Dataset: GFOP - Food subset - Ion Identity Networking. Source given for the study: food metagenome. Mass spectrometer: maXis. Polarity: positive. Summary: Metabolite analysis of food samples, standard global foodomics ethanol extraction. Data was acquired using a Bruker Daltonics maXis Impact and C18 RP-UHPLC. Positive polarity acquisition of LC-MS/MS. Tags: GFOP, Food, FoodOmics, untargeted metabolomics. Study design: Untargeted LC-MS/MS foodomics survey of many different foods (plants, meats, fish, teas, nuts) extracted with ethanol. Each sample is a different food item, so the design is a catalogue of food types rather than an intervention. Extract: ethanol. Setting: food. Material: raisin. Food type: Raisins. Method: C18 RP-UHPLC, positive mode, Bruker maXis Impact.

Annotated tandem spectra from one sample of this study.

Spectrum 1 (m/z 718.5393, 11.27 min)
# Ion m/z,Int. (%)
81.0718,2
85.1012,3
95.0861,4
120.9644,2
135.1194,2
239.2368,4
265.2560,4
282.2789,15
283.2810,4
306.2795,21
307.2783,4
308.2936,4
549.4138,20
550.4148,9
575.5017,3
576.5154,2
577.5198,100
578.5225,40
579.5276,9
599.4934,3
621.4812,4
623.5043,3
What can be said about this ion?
phosphatidylethanolamine; PE 34:1; C39H76NO8P; [M+H]+.
Peaks:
m/z 239.2368 C16H31O+
m/z 282.2789 C18H36NO+
m/z 306.2795 C20H36NO+
m/z 577.5198 C37H69O4+ loss of C2H8NO4P

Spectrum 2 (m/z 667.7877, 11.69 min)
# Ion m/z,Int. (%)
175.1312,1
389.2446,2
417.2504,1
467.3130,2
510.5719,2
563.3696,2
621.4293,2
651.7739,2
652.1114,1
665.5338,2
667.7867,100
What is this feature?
Not annotated.

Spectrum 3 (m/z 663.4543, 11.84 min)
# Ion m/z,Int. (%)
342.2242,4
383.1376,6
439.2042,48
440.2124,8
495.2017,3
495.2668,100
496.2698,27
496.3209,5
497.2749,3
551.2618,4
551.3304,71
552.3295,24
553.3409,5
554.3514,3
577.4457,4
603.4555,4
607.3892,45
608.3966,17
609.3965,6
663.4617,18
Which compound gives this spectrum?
[M+H]+ of Tris(2,4-di-tert-butylphenyl)phosphate (C42H63O4P); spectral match. CC(C)(C)c1ccc(OP(=O)(Oc2ccc(C(C)(C)C)cc2C(C)(C)C)Oc2ccc(C(C)(C)C)cc2C(C)(C)C)c(C(C)(C)C)c1. Class: Organic acids and derivatives > Organic phosphoric acids and derivatives.
Peaks:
m/z 439.2042 C26H32O4P+
m/z 495.2668 C30H40O4P+ loss of C12H24
m/z 551.3304 C34H48O4P+ loss of C8H16
m/z 663.4617 precursor

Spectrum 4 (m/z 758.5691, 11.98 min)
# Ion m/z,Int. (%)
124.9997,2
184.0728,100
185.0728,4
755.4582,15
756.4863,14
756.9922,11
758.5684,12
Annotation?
phosphatidylcholine; PC 34:2; C42H80NO8P; [M+H]+.
Peaks:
m/z 184.0728 C5H15NO4P+
m/z 758.5684 precursor

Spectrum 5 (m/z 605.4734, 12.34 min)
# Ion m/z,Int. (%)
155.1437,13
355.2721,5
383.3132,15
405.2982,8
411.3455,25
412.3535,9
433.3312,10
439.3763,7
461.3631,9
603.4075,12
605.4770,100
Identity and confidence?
Tentative composition C35H66NaO6+.
Peaks:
m/z 155.1437 C10H19O+
m/z 383.3132 C21H44NaO4+
m/z 405.2982 C23H42NaO4+
m/z 411.3455 C23H48NaO4+ loss of C12H18O2
m/z 433.3312 C25H46NaO4+ loss of C10H20O2
m/z 439.3763 C25H52NaO4+ loss of C10H14O2
m/z 605.4770 precursor

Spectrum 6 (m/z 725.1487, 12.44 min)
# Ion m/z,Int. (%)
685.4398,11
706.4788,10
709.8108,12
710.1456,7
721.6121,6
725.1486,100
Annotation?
Unknown.

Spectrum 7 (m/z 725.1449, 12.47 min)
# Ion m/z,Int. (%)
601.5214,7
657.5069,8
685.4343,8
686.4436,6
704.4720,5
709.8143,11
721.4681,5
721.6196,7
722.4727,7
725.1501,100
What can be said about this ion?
Unknown.

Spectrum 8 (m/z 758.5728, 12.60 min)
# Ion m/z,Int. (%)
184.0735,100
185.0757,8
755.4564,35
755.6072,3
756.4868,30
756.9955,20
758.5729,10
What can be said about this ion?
Lipid: PC 34:2 (C42H80NO8P, [M+H]+).
Peaks:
m/z 184.0735 C5H15NO4P+
m/z 758.5729 precursor

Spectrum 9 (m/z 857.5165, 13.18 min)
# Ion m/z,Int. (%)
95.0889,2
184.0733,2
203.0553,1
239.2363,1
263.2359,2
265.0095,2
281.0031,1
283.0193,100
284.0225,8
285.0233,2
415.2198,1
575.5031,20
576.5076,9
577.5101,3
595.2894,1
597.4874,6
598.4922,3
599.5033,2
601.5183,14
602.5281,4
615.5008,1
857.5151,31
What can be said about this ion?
Ion C43H79NaO13P+, likely [M+Na]+ of C43H79O13P; structure open. Likely class: Glycerophospholipids.
Peaks:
m/z 283.0193 C6H13NaO9P+

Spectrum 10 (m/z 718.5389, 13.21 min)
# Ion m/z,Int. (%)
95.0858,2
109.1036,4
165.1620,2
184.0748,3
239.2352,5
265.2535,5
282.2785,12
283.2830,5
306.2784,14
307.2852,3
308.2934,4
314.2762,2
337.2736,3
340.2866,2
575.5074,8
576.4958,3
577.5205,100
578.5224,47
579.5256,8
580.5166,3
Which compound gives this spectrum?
phosphatidylethanolamine; PE 34:1; C39H76NO8P; [M+H]+.
Peaks:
m/z 265.2535 C18H33O+
m/z 282.2785 C18H36NO+
m/z 306.2784 C20H36NO+
m/z 577.5205 C37H69O4+ loss of C2H8NO4P
